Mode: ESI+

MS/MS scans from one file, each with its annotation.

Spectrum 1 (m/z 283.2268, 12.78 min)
	69.0706; 10000 [C5H9+]
	83.0862; 6807 [C6H11+]
	95.0861; 5015 [C7H11+]
	121.1015; 4944
	109.1016; 4851 [C8H13+]
	97.1018; 4395 [C7H13+]
	57.0343; 4136 [C3H5O+]
	81.0706; 4133 [C6H9+]
	67.0550; 3906 [C5H7+]
	283.2269; 3745 [C17H31O3+ precursor]
	55.0551; 3547 [C4H7+]
	135.1170; 3530
	93.0705; 2666 [C7H9+]
	107.0860; 2388 [C8H11+]
	57.0707; 2347 [C4H9+]
	97.0654; 1500 [C6H9O+]
	79.0549; 1492 [C6H7+]
	71.0863; 1328 [C5H11+]
	111.1173; 1288 [C8H15+]
	149.1326; 1283 [C11H17+]
	123.1172; 1250
	111.0809; 1031 [C7H11O+]
	191.1798; 750 [C14H23+]
	125.0964; 749 [C8H13O+]
	85.1018; 685 [C6H13+]
	139.1119; 684 [C9H15O+]
	214.9471; 653
	214.9341; 478
ID: Composition C17H31O3+; not identified further. Class: Glycerolipids. Confidence 1.00.

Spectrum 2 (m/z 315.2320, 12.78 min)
	123.1172; 10000
	161.0964; 3455 [C11H13O+]
	223.2471; 3018
	81.0706; 2583 [C6H9+]
	102.0919; 2502
	283.2051; 2349
	255.2111; 1376
	95.0861; 1360 [C7H11+]
	109.1018; 1262 [C8H13+]
	201.1638; 917
	159.1174; 853 [C12H15+]
	264.1979; 796
	223.2326; 739
	292.3121; 681
	145.1018; 670 [C11H13+]
	276.1558; 643
	116.1421; 602
	51.9367; 597
	176.0915; 594
	51.9329; 588
	75.0212; 584
	165.1637; 576 [C12H21+]
	77.0707; 573
ID: Composition C21H31O2+; not identified further. Class: Prenol lipids. Confidence 0.94.
Chance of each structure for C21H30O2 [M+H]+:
COC(=O)C=C(C)C=CC=C(C)C=CC1=C(C)CCCC1(C)C: 0.44
14-methyl-20,14-retro-retinoic acid, C=C(C=CC=C(C)C=CC1=C(C)CCCC1(C)C)C(C)C(=O)O: 0.11
CC(C=CCC1(C=CC2=C(C)CCCC2(C)C)CC1)=CC(=O)O: 0.04
not listed: 0.41

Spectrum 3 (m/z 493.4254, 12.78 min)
	95.0861; 10000 [C7H11+]
	57.0707; 8057 [C4H9+]
	81.0706; 7207 [C6H9+]
	109.1016; 7090 [C8H13+]
	71.0863; 7070 [C5H11+]
	69.0706; 7041 [C5H9+]
	67.0550; 5752 [C5H7+]
	83.0862; 5205 [C6H11+]
	121.1015; 4326
	85.1018; 4048 [C6H13+]
	97.1018; 3765 [C7H13+]
	135.1170; 3137
	55.0550; 2456 [C4H7+]
	93.0705; 2437 [C7H9+]
	123.1171; 2070
	107.0860; 1626 [C8H11+]
	79.0549; 1343 [C6H7+]
	111.1172; 1335 [C8H15+]
	214.9165; 919
	149.1327; 863 [C11H17+]
	191.1796; 670 [C14H23+]
	137.1328; 603 [C10H17+]
	111.0809; 580 [C7H11O+]
	447.3462; 511
	214.9032; 476
	99.0809; 457 [C6H11O+]
	209.1904; 440 [C14H25O+]
	85.0654; 413 [C5H9O+]
ID: Best ion formula, uncertain: C31H57O4+.
